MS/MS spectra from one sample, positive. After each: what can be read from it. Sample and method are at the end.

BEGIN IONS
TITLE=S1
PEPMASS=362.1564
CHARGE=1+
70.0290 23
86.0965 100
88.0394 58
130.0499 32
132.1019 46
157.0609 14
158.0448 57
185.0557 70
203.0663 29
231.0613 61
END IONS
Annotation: C14H24N3O8+; most likely C14H23N3O8 as [M+H]+. No structure assigned. (p = 0.96). Elutes at 51 s.
Structure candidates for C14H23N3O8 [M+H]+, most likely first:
  Asp-Asp-Ile, CCC(C)C(NC(=O)C(CC(=O)O)NC(=O)C(N)CC(=O)O)C(=O)O: 12%
  Asp-Asp-Leu, CC(C)CC(NC(=O)C(CC(=O)O)NC(=O)C(N)CC(=O)O)C(=O)O: 11%
  not listed: 77%
Peak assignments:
  231.0613: C8H11N2O6+
  203.0663: C7H11N2O5+
  185.0557: C7H9N2O4+
  158.0448: C6H8NO4+
  157.0609: C6H9N2O3+
  132.1019: C6H14NO2+
  130.0499: C5H8NO3+
  88.0394: C3H6NO2+
  86.0965: C5H12N+
  70.0290: C3H4NO+

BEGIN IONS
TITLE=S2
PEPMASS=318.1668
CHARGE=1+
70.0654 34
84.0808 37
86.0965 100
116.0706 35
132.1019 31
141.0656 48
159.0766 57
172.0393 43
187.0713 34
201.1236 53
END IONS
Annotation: C13H24N3O6+; most likely C13H23N3O6 as [M+H]+. No structure assigned. (p = 0.94). Elutes at 53 s.
Peak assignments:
  201.1236: C9H17N2O3+
  187.0713: C7H11N2O4+
  172.0393: C10H6NO2+
  159.0766: C6H11N2O3+
  141.0656: C6H9N2O2+
  132.1019: C6H14NO2+
  116.0706: C5H10NO2+
  86.0965: C5H12N+
  84.0808: C5H10N+
  70.0654: C4H8N+

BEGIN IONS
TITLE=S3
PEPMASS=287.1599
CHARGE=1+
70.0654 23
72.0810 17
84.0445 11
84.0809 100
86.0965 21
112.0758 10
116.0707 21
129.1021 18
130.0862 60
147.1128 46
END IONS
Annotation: C13H23N2O5+; most likely C13H22N2O5 as [M+H]+. No structure assigned. Likely class: Carboxylic acids and derivatives. (p = 0.74). Elutes at 54 s.
Peak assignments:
  147.1128: C6H15N2O2+
  130.0862: C6H12NO2+
  129.1021: C6H13N2O+
  116.0707: C5H10NO2+
  112.0758: C6H10NO+
  86.0965: C5H12N+
  84.0809: C5H10N+
  84.0445: C4H6NO+
  72.0810: C4H10N+
  70.0654: C4H8N+

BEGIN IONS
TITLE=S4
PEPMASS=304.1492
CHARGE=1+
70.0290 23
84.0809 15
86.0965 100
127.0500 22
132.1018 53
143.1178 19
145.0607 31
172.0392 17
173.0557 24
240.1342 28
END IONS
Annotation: C12H22N3O6+; most likely C12H21N3O6 as [M+H]+. No structure assigned. (p = 0.97). Elutes at 56 s.
Peak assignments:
  240.1342: C11H18N3O3+ loss of CH2O2 + H2O
  173.0557: C6H9N2O4+
  172.0392: C10H6NO2+
  145.0607: C5H9N2O3+
  143.1178: C7H15N2O+
  132.1018: C6H14NO2+
  127.0500: C5H7N2O2+
  86.0965: C5H12N+
  84.0809: C5H10N+
  70.0290: C3H4NO+

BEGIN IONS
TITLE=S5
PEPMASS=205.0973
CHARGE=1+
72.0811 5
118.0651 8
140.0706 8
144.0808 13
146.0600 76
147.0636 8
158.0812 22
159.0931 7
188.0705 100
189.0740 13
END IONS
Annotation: C11H12N2O2, seen as [M+H]+. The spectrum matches Tryptophan, c1cccc2c(CC(N)C(=O)O)c[nH]c12 (MSI level 2). The isomer O=C(O)CNCc1c[nH]c2ccccc12 fits about as well. Elutes at 56 s.
Peak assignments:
  188.0705: C11H10NO2+ loss of NH3
  146.0600: C9H8NO+ loss of C2H5NO
  144.0808: C10H10N+ loss of CH3NO2
  118.0651: C8H8N+ loss of C3H5NO2

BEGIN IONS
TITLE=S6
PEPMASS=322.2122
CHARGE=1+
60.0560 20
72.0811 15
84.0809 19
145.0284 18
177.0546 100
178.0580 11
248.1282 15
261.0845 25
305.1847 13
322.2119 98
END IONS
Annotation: C17H28N3O3+; most likely C17H27N3O3 as [M+H]+. No structure assigned. (p = 0.99). Elutes at 57 s.
Structure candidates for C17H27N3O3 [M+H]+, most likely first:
  COc1cc(C=CC(=O)NCCCCNCCCN)ccc1O: 30%
  COc1cc(C=CC(=O)NCCCNCCCCN)ccc1O (in silico): 5%
  not listed: 65%
Peak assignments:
  322.2119: C17H28N3O3+ precursor
  305.1847: C17H25N2O3+ loss of NH3
  248.1282: C14H18NO3+ loss of C3H10N2
  177.0546: C10H9O3+
  145.0284: C9H5O2+
  84.0809: C5H10N+
  72.0811: C4H10N+

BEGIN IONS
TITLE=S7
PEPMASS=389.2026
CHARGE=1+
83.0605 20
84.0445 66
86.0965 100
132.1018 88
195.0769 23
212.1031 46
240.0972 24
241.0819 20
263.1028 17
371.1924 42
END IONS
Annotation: C16H29N4O7+; most likely C16H28N4O7 as [M+H]+. No structure assigned. Likely class: Carboxylic acids and derivatives. (p = 0.98). Elutes at 58 s.
Structure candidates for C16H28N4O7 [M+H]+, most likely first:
  Gln-Glu-Leu, CC(C)CC(NC(=O)C(CCC(=O)O)NC(=O)C(N)CCC(N)=O)C(=O)O: 34%
  Gln-Glu-Ile, CCC(C)C(NC(=O)C(CCC(=O)O)NC(=O)C(N)CCC(N)=O)C(=O)O: 9%
  Glu-Gln-Leu, CC(C)CC(NC(=O)C(CCC(N)=O)NC(=O)C(N)CCC(=O)O)C(=O)O: 8%
  not listed: 49%
Peak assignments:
  371.1924: C16H27N4O6+ loss of H2O
  263.1028: C13H15N2O4+
  241.0819: C10H13N2O5+
  240.0972: C10H14N3O4+
  212.1031: C9H14N3O3+
  195.0769: C9H11N2O3+
  132.1018: C6H14NO2+
  86.0965: C5H12N+
  84.0445: C4H6NO+
  83.0605: C4H7N2+

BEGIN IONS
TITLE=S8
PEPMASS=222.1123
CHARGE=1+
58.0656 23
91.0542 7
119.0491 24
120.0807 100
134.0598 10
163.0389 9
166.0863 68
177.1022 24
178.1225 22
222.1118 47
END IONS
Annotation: [M+H]+ of C12H15NO3; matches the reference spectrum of CCC(=O)NC(Cc1ccccc1)C(=O)O. Elutes at 59 s.
Peak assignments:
  222.1118: C12H16NO3+ precursor
  178.1225: C11H16NO+ loss of CO2
  166.0863: C9H12NO2+ (piece *NC(Cc1ccccc1)C(=O)O)
  163.0389: C9H7O3+ loss of C3H9N
  134.0598: C8H8NO+ loss of C4H8O2
  120.0807: C8H10N+ phenylalanine immonium
  119.0491: C8H7O+
  91.0542: C7H7+ benzyl/tropylium
  58.0656: C3H8N+

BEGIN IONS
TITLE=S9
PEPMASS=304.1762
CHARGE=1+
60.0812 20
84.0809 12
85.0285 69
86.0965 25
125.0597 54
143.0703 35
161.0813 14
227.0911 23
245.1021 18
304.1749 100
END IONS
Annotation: CAR 7:1;O2, C14H25NO6, [M+H]+; acylcarnitine by its class-specific fragments. Elutes at 59 s.
Peak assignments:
  304.1749: C14H26NO6+ precursor
  245.1021: C11H17O6+ loss of C3H9N
  227.0911: C11H15O5+ loss of C3H11NO
  161.0813: C7H13O4+
  143.0703: C7H11O3+
  125.0597: C7H9O2+
  86.0965: C5H12N+
  85.0285: C4H5O2+
  84.0809: C5H10N+
  60.0812: C3H10N+

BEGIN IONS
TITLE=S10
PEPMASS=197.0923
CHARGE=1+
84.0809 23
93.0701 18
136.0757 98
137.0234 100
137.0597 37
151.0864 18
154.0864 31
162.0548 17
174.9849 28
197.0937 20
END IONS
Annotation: C9H13N2O3+; most likely C9H12N2O3 as [M+H]+. No structure assigned. (p = 0.83). Elutes at 61 s.
Peak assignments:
  197.0937: C9H13N2O3+ precursor
  162.0548: C9H8NO2+ loss of H2O + NH3
  154.0864: C8H12NO2+ loss of HNCO
  151.0864: C8H11N2O+ loss of CH2O2
  137.0597: C8H9O2+ loss of CH4N2O
  137.0234: C7H5O3+ loss of C2H8N2
  136.0757: C8H10NO+ loss of CH3NO2
  93.0701: C7H9+
  84.0809: C5H10N+

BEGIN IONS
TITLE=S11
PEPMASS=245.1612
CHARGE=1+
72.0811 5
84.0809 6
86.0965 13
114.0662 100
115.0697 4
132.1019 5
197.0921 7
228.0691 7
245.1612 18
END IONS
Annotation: C10H21N4O3+; most likely C10H20N4O3 as [M+H]+. No structure assigned. Likely class: Carboxylic acids and derivatives. (p = 0.99). Elutes at 63 s.
Structure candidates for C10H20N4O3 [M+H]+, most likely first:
  CCC(C)C(NC(=O)CN(C)C(=N)N)C(=O)O: 16%
  CC(C)CC(NC(=O)CN(C)C(=N)N)C(=O)O: 11%
  not listed: 73%
Peak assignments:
  245.1612: C10H21N4O3+ precursor
  132.1019: C6H14NO2+
  114.0662: C4H8N3O+
  86.0965: C5H12N+
  84.0809: C5H10N+
  72.0811: C4H10N+

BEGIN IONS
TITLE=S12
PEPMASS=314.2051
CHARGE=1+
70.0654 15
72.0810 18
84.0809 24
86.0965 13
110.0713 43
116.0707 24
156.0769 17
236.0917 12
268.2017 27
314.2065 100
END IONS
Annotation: The ion is C15H28N3O4+. (p = 1.00). Elutes at 63 s.
Peak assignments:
  314.2065: C15H28N3O4+ precursor
  268.2017: C14H26N3O2+ loss of CH2O2
  156.0769: C6H10N3O2+
  116.0707: C5H10NO2+
  110.0713: C5H8N3+
  86.0965: C5H12N+
  84.0809: C5H10N+
  72.0810: C4H10N+
  70.0654: C4H8N+

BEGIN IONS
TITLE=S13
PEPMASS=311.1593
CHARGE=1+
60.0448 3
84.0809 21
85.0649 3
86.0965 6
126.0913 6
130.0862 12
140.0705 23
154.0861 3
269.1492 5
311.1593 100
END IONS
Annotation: C15H23N2O5+; most likely C15H22N2O5 as [M+H]+. No structure assigned. Likely class: Carboxylic acids and derivatives. (p = 0.98). Elutes at 64 s.
Structure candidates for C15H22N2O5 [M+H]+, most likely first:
  COc1cn(CCCCC(NC(C)=O)C(=O)O)c(C)cc1=O (in silico): 7%
  CCc1c(O)c(=O)ccn1CCCCC(NC(C)=O)C(=O)O (in silico): 3%
  not listed: 90%
Peak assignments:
  311.1593: C15H23N2O5+ precursor
  269.1492: C13H21N2O4+ loss of C2H2O
  154.0861: C8H12NO2+
  140.0705: C7H10NO2+
  130.0862: C6H12NO2+
  126.0913: C7H12NO+
  86.0965: C5H12N+
  85.0649: C5H9O+
  84.0809: C5H10N+
  60.0448: C2H6NO+

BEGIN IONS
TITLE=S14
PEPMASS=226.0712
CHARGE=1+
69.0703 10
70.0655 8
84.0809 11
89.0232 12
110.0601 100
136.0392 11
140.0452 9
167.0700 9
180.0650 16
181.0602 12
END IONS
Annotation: C10H12NO5+; most likely C10H11NO5 as [M+H]+. No structure assigned. (p = 0.99). Elutes at 65 s.
Peak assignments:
  180.0650: C9H10NO3+ loss of CH2O2
  167.0700: C9H11O3+ loss of CHNO2
  136.0392: C7H6NO2+ loss of C3H6O3
  110.0601: C6H8NO+
  89.0232: C3H5O3+
  70.0655: C4H8N+
  69.0703: C5H9+

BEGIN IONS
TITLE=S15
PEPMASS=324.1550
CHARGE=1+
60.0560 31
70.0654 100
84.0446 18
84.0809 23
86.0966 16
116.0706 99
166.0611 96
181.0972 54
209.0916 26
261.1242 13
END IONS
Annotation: C15H22N3O5+; most likely C15H21N3O5 as [M+H]+. No structure assigned. (p = 0.76). Elutes at 65 s.
Structure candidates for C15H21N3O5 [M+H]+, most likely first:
  O=C1CCC(C(=O)N2CCCC2C(=O)N2CCCC2C(=O)O)N1 (in silico): 17%
  not listed: 83%
Peak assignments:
  261.1242: C14H17N2O3+ loss of CH5NO2
  209.0916: C10H13N2O3+
  181.0972: C9H13N2O2+
  166.0611: C7H8N3O2+
  116.0706: C5H10NO2+
  86.0966: C5H12N+
  84.0809: C5H10N+
  84.0446: C4H6NO+
  70.0654: C4H8N+

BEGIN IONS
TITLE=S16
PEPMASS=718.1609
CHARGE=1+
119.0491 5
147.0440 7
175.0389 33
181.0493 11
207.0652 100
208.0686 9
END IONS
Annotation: Unassigned. Elutes at 66 s.

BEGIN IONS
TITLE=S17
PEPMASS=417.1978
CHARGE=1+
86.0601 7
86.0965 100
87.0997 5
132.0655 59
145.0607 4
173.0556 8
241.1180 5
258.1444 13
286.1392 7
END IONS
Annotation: C17H29N4O8+; most likely C17H28N4O8 as [M+H]+. No structure assigned. Likely class: Carboxylic acids and derivatives. (p = 1.00). Elutes at 67 s.
Structure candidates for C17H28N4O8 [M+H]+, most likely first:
  CCC(C)C(NC(=O)C(CC(=O)O)NC(=O)CN)C(=O)N1CC(O)CC1C(=O)O (in silico): 7%
  CC(C)CC(NC(=O)CNC(=O)C(N)CC(=O)O)C(=O)N1CC(O)CC1C(=O)O (in silico): 7%
  CCC(C)C(NC(=O)CNC(=O)C(N)CC(=O)O)C(=O)N1CC(O)CC1C(=O)O (in silico): 4%
  not listed: 82%
Peak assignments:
  286.1392: C12H20N3O5+
  258.1444: C11H20N3O4+
  241.1180: C11H17N2O4+
  173.0556: C6H9N2O4+
  145.0607: C5H9N2O3+
  132.0655: C5H10NO3+
  86.0965: C5H12N+
  86.0601: C4H8NO+

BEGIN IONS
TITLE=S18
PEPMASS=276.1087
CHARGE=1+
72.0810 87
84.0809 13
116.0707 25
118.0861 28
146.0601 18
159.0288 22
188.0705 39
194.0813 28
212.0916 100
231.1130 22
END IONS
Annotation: C11H18NO7+; most likely C11H17NO7 as [M+H]+. No structure assigned. Likely class: Carboxylic acids and derivatives. (p = 0.94). Elutes at 68 s.
Structure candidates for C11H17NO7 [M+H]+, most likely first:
  CC(C)C(NC(=O)C(CC(=O)O)CC(=O)O)C(=O)O (in silico): 6%
  CC(C)C(NC(=O)CC(CC(=O)O)C(=O)O)C(=O)O (in silico): 5%
  not listed: 89%
Peak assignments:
  212.0916: C10H14NO4+ loss of CH2O2 + H2O
  194.0813: C10H12NO3+ loss of CH6O4
  159.0288: C6H7O5+
  146.0601: C9H8NO+
  118.0861: C5H12NO2+
  116.0707: C5H10NO2+
  84.0809: C5H10N+
  72.0810: C4H10N+

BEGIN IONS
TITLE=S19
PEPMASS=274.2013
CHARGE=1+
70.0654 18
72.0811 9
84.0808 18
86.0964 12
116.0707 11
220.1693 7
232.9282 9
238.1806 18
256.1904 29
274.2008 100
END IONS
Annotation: C14H28NO4+; most likely C14H27NO4 as [M+H]+. No structure assigned. (p = 0.72). Elutes at 74 s.
Peak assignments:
  274.2008: C14H28NO4+ precursor
  256.1904: C14H26NO3+ loss of H2O
  238.1806: C14H24NO2+ loss of 2 H2O
  220.1693: C14H22NO+ loss of 3 H2O
  116.0707: C5H10NO2+
  86.0964: C5H12N+
  84.0808: C5H10N+
  72.0811: C4H10N+
  70.0654: C4H8N+

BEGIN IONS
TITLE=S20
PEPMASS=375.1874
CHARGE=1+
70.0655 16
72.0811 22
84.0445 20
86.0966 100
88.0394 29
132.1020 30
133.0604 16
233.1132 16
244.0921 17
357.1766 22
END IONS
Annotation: C15H27N4O7+; most likely C15H26N4O7 as [M+H]+. No structure assigned. (p = 0.95). Elutes at 77 s.
Peak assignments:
  357.1766: C15H25N4O6+ loss of H2O
  244.0921: C9H14N3O5+
  233.1132: C9H17N2O5+
  133.0604: C4H9N2O3+
  132.1020: C6H14NO2+
  88.0394: C3H6NO2+
  86.0966: C5H12N+
  84.0445: C4H6NO+
  72.0811: C4H10N+
  70.0655: C4H8N+

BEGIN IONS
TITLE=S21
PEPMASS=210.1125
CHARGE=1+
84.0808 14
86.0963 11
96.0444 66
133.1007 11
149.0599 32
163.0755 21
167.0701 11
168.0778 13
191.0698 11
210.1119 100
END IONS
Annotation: The ion is C11H16NO3+. (p = 0.99). Elutes at 77 s.
Peak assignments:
  210.1119: C11H16NO3+ precursor
  168.0778: C9H12O3+•
  167.0701: C9H11O3+ loss of C2H5N
  163.0755: C10H11O2+ loss of CH5NO
  149.0599: C9H9O2+ loss of C2H7NO
  133.1007: C10H13+ loss of CH3NO3
  96.0444: C5H6NO+
  86.0963: C5H12N+
  84.0808: C5H10N+

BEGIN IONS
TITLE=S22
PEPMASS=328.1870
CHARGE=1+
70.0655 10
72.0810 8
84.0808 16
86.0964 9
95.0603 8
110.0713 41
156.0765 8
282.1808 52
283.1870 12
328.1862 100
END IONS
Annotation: C15H26N3O5+; most likely C15H25N3O5 as [M+H]+. No structure assigned. Likely class: Carboxylic acids and derivatives. (p = 0.88). Elutes at 78 s.
Structure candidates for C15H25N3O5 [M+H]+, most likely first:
  O=C(CCCCCCC(O)CO)NC(Cc1cnc[nH]1)C(=O)O (in silico): 11%
  not listed: 89%
Peak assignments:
  328.1862: C15H26N3O5+ precursor
  282.1808: C14H24N3O3+ loss of CH2O2
  156.0765: C6H10N3O2+
  110.0713: C5H8N3+
  95.0603: C5H7N2+
  86.0964: C5H12N+
  84.0808: C5H10N+
  72.0810: C4H10N+
  70.0655: C4H8N+

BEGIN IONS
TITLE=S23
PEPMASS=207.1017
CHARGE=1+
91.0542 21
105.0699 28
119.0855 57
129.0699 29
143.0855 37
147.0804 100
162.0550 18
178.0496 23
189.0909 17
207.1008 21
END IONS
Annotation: The ion is C12H15O3+. (p = 1.00). Elutes at 80 s.
Peak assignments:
  207.1008: C12H15O3+ precursor
  189.0909: C12H13O2+ loss of H2O
  147.0804: C10H11O+ loss of C2H4O2
  143.0855: C11H11+ loss of CH2O2 + H2O
  129.0699: C10H9+ loss of C2H6O3
  119.0855: C9H11+ loss of C3H4O3
  105.0699: C8H9+
  91.0542: C7H7+

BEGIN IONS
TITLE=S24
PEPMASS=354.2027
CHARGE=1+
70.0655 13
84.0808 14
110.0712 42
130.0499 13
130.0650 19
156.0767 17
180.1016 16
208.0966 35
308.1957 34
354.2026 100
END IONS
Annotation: C17H28N3O5+; most likely C17H27N3O5 as [M+H]+. No structure assigned. (p = 0.71). Elutes at 81 s.
Peak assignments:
  354.2026: C17H28N3O5+ precursor
  308.1957: C16H26N3O3+ loss of CH2O2
  208.0966: C11H14NO3+
  180.1016: C10H14NO2+
  156.0767: C6H10N3O2+
  130.0650: C9H8N+
  130.0499: C5H8NO3+
  110.0712: C5H8N3+
  84.0808: C5H10N+
  70.0655: C4H8N+

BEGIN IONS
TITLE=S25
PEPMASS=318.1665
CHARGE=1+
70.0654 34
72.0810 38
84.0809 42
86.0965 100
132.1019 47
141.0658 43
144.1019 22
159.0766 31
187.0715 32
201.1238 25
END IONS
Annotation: C13H24N3O6+; most likely C13H23N3O6 as [M+H]+. No structure assigned. (p = 0.94). Elutes at 82 s.
Structure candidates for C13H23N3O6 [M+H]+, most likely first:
  Glu-Gly-Ile, CCC(C)C(NC(=O)CNC(=O)C(N)CCC(=O)O)C(=O)O: 9%
  Glu-Gly-Leu, CC(C)CC(NC(=O)CNC(=O)C(N)CCC(=O)O)C(=O)O: 4%
  Gly-Glu-Ile, CCC(C)C(NC(=O)C(CCC(=O)O)NC(=O)CN)C(=O)O: 4%
  Gly-Glu-Leu, CC(C)CC(NC(=O)C(CCC(=O)O)NC(=O)CN)C(=O)O: 3%
  not listed: 80%
Peak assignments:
  201.1238: C9H17N2O3+
  187.0715: C7H11N2O4+
  159.0766: C6H11N2O3+
  144.1019: C7H14NO2+
  141.0658: C6H9N2O2+
  132.1019: C6H14NO2+
  86.0965: C5H12N+
  84.0809: C5H10N+
  72.0810: C4H10N+
  70.0654: C4H8N+

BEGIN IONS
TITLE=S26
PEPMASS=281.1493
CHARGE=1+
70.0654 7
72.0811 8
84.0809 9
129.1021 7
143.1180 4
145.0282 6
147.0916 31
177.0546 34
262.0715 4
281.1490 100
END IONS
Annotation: C14H21N2O4+; most likely C14H20N2O4 as [M+H]+. No structure assigned. (p = 0.76). Elutes at 83 s.
Peak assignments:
  281.1490: C14H21N2O4+ precursor
  177.0546: C10H9O3+
  147.0916: C9H11N2+
  145.0282: C9H5O2+
  143.1180: C7H15N2O+
  129.1021: C6H13N2O+
  84.0809: C5H10N+
  72.0811: C4H10N+
  70.0654: C4H8N+

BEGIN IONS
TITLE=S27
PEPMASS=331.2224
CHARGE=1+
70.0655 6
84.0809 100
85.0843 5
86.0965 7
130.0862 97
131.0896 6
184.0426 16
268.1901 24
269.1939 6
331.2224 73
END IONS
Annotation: C16H31N2O5+; most likely C16H30N2O5 as [M+H]+. No structure assigned. Likely class: Carboxylic acids and derivatives. (p = 0.95). Elutes at 83 s.
Structure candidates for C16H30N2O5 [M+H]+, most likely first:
  NC(CCCCNC(=O)CCCCCCCCC(=O)O)C(=O)O (in silico): 12%
  NCCCCC(NC(=O)CCCCCCCCC(=O)O)C(=O)O (in silico): 7%
  not listed: 81%
Peak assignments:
  331.2224: C16H31N2O5+ precursor
  268.1901: C15H26NO3+ loss of CH5NO2
  130.0862: C6H12NO2+
  86.0965: C5H12N+
  84.0809: C5H10N+
  70.0655: C4H8N+

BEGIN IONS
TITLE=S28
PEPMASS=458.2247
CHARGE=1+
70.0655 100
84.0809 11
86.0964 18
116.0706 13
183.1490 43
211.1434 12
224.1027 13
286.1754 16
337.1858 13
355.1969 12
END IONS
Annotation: C19H32N5O8+; most likely C19H31N5O8 as [M+H]+. No structure assigned. Likely class: Polypeptides. (p = 0.98). Elutes at 84 s.
Peak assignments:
  355.1969: C16H27N4O5+
  286.1754: C13H24N3O4+
  224.1027: C10H14N3O3+
  211.1434: C11H19N2O2+
  183.1490: C10H19N2O+
  116.0706: C5H10NO2+
  86.0964: C5H12N+
  84.0809: C5H10N+
  70.0655: C4H8N+

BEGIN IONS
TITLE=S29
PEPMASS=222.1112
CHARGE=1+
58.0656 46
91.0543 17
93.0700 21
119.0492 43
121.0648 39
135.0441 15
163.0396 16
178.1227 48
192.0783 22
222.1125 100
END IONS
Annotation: The ion is C12H16NO3+. (p = 0.99). Elutes at 87 s.
Peak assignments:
  222.1125: C12H16NO3+ precursor
  192.0783: C11H12O3+•
  178.1227: C11H16NO+ loss of CO2
  163.0396: C9H7O3+ loss of C3H9N
  135.0441: C8H7O2+ loss of C4H9NO
  121.0648: C8H9O+
  119.0492: C8H7O+
  93.0700: C7H9+
  91.0543: C7H7+
  58.0656: C3H8N+

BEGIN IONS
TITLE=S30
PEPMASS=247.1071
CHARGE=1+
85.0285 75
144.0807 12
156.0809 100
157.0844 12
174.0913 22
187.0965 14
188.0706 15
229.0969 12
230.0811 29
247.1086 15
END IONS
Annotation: C13H15N2O3+; most likely C13H14N2O3 as [M+H]+. No structure assigned. (p = 0.92). Elutes at 88 s.
Structure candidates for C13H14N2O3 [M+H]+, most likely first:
  O=C(O)C1Cc2c([nH]c3ccccc23)C(CO)N1: 43%
  2-amino-5-(1H-indol-3-yl)-4-oxopentanoic acid, NC(CC(=O)Cc1c[nH]c2ccccc12)C(=O)O: 4%
  not listed: 53%
Peak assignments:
  247.1086: C13H15N2O3+ precursor
  230.0811: C13H12NO3+ loss of NH3
  229.0969: C13H13N2O2+ loss of H2O
  188.0706: C11H10NO2+ loss of C2H5NO
  174.0913: C11H12NO+ loss of C2H3NO2
  156.0809: C11H10N+ loss of C2H5NO3
  144.0807: C10H10N+
  85.0285: C4H5O2+

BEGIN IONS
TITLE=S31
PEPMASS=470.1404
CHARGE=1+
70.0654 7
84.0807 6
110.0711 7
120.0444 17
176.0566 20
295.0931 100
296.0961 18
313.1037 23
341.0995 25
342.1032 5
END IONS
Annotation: C20H20N7O7+; most likely C20H19N7O7 as [M+H]+. No structure assigned. Likely class: Carboxylic acids and derivatives. (p = 0.99). Elutes at 88 s.
Structure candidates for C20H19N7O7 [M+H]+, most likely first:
  N=c1nc(O)c2nc(CN(C=O)c3ccc(C(=O)NC(CCC(=O)O)C(=O)O)cc3)cnc2[nH]1: 45%
  not listed: 55%
Peak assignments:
  341.0995: C15H13N6O4+
  176.0566: C7H6N5O+
  120.0444: C7H6NO+
  110.0711: C5H8N3+
  84.0807: C5H10N+
  70.0654: C4H8N+

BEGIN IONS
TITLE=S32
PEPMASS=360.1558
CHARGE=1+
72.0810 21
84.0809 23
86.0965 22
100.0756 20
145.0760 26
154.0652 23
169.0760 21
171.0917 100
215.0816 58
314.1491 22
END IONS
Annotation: C18H22N3O5+; most likely C18H21N3O5 as [M+H]+. No structure assigned. (p = 0.91). Elutes at 89 s.
Structure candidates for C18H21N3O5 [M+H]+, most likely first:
  CC(C)C(NC(=O)C1Cc2c([nH]c3ccccc23)C(C(=O)O)N1)C(=O)O (in silico): 10%
  not listed: 90%
Peak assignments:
  314.1491: C17H20N3O3+ loss of CH2O2
  215.0816: C12H11N2O2+
  171.0917: C11H11N2+
  169.0760: C11H9N2+
  154.0652: C11H8N+
  145.0760: C9H9N2+
  100.0756: C5H10NO+
  86.0965: C5H12N+
  84.0809: C5H10N+
  72.0810: C4H10N+

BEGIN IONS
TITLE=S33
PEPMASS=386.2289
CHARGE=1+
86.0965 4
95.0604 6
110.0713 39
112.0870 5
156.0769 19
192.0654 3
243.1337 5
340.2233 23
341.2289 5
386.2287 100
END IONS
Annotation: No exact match. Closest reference: a known compound, CCCCCC(C)NC(Cc1cnc[nH]1)C(=O)O ([M+H]+ 254.1863), shifted by +132.0423 (+C5H8O4). 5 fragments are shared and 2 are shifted. So [M+H]+ of C18H31N3O6. Treat the relationship as a lead only. Elutes at 92 s.
Peak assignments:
  386.2287: C18H32N3O6+ precursor
  340.2233: C17H30N3O4+ loss of CH2O2
  156.0769: C6H10N3O2+
  112.0870: C5H10N3+
  110.0713: C5H8N3+
  95.0604: C5H7N2+

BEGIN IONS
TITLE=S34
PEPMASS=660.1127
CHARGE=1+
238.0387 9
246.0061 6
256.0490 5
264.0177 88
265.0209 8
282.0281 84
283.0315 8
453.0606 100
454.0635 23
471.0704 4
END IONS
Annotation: Unassigned. Elutes at 94 s.

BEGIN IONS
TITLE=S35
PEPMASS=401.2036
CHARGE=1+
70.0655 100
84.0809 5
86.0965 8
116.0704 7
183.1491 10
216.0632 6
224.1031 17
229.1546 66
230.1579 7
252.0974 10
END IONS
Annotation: C17H29N4O7+; most likely C17H28N4O7 as [M+H]+. No structure assigned. (p = 0.98). Elutes at 95 s.
Structure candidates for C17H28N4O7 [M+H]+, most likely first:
  CCC(C)C(NC(=O)C1CCCN1C(=O)CNC(=O)C(N)CC(=O)O)C(=O)O (in silico): 9%
  CC(C)CC(NC(=O)C1CCCN1C(=O)CNC(=O)C(N)CC(=O)O)C(=O)O (in silico): 4%
  not listed: 87%
Peak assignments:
  252.0974: C11H14N3O4+
  229.1546: C11H21N2O3+
  224.1031: C10H14N3O3+
  183.1491: C10H19N2O+
  116.0704: C5H10NO2+
  86.0965: C5H12N+
  84.0809: C5H10N+
  70.0655: C4H8N+

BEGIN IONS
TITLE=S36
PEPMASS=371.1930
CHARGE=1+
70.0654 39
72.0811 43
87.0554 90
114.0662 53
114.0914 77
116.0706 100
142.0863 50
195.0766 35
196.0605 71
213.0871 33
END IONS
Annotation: C16H27N4O6+; most likely C16H26N4O6 as [M+H]+. No structure assigned. (p = 0.98). Elutes at 96 s.
Structure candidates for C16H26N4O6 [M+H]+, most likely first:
  CC(=O)NC(C(=O)NC(CC(N)=O)C(=O)N1CCCC1C(=O)O)C(C)C (in silico): 10%
  not listed: 90%
Peak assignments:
  213.0871: C9H13N2O4+
  196.0605: C9H10NO4+
  195.0766: C9H11N2O3+
  142.0863: C7H12NO2+
  116.0706: C5H10NO2+
  114.0914: C6H12NO+
  114.0662: C4H8N3O+
  87.0554: C3H7N2O+
  72.0811: C4H10N+
  70.0654: C4H8N+

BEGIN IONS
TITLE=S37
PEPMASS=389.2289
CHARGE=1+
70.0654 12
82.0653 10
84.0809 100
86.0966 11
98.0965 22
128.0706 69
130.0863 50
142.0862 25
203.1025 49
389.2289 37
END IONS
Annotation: C18H33N2O7+; most likely C18H32N2O7 as [M+H]+. No structure assigned. Likely class: Carboxylic acids and derivatives. (p = 0.95). Elutes at 98 s.
Peak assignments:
  389.2289: C18H33N2O7+ precursor
  203.1025: C8H15N2O4+
  142.0862: C7H12NO2+
  130.0863: C6H12NO2+
  128.0706: C6H10NO2+
  98.0965: C6H12N+
  86.0966: C5H12N+
  84.0809: C5H10N+
  82.0653: C5H8N+
  70.0654: C4H8N+

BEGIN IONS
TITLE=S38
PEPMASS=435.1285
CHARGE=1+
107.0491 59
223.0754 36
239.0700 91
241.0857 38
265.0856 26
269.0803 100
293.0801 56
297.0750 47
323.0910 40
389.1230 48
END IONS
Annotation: C21H23O10+; most likely C21H22O10 as [M+H]+. No structure assigned. (p = 0.96). Elutes at 98 s.
Structure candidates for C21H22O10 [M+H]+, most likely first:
  O=C1c2ccc(O)c(C3OC(CO)C(O)C(O)C3O)c2OC1(O)Cc1ccc(O)cc1: 24%
  not listed: 76%
Peak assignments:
  389.1230: C20H21O8+ loss of CH2O2
  323.0910: C19H15O5+
  297.0750: C17H13O5+
  293.0801: C18H13O4+
  269.0803: C16H13O4+
  265.0856: C17H13O3+
  241.0857: C15H13O3+
  239.0700: C15H11O3+
  223.0754: C15H11O2+
  107.0491: C7H7O+

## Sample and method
Source: Mus musculus
Acquired on: Q Exactive
Preparation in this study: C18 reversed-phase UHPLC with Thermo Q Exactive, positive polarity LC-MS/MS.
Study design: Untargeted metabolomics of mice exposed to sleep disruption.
Treatment: sleep disruption (group not specified)
Strain: C57BL/6N
Method: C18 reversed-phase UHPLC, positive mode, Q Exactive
Dataset: ONR MouseStudy
Repository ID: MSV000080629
